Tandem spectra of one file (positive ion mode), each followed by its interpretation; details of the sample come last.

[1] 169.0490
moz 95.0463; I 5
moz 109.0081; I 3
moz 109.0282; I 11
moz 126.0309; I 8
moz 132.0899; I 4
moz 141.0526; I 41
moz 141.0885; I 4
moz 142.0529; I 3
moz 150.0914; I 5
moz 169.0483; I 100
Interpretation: Fragment formulas: 141.0526 C7H9O3+, 109.0282 C6H5O2+. Likely formula C8H8O4 ([M+H]+, ion C8H9O4+). (p = 0.93). RT = 127 s.
Structure candidates for C8H8O4 [M+H]+, most likely first: 0.39 2,6-Dimethoxyquinone, COC1=CC(=O)C=C(OC)C1=O | 0.10 3-methoxy-6-methylcyclohex-5-ene-1,2,4-trione, COC1C(=O)C=C(C)C(=O)C1=O | 0.51 something else

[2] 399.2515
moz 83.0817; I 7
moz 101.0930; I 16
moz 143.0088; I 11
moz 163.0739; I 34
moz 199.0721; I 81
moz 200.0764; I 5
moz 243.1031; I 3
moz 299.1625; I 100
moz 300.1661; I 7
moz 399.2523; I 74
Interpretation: Fragments: 299.1625 C12H28O6P+, 199.0721 C6H16O5P+, 143.0088 C2H8O5P+. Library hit: Tri(butoxyethyl)phosphate; C18H39O7P; [M+H]+; CCCCOCCOP(=O)(OCCOCCCC)OCCOCCCC. RT = 276 s

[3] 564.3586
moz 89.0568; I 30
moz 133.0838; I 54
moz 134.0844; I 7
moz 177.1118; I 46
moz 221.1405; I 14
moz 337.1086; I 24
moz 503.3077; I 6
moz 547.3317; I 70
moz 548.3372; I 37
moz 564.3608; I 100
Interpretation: Main product ions: 547.3317 C24H51O13+, 503.3077 C22H47O12+, 177.1118 C8H17O4+, 133.0838 C6H13O3+. Composition C24H54NO13+; not identified further. (p = 1.00). RT = 156 s

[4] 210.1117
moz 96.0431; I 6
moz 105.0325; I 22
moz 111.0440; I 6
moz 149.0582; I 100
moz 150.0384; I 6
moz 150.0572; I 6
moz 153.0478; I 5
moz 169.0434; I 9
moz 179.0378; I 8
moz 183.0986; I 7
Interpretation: Peaks explained: 149.0582 C9H9O2+, 111.0440 C6H7O2+, 105.0325 C7H5O+, 96.0431 C5H6NO+. Composition C11H16NO3+; not identified further. (p = 0.98). RT = 119 s

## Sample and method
Species: Homo sapiens
Acquired on: maXis
Clinical group: healthy
Material: skin
Title: DrugMetabolism
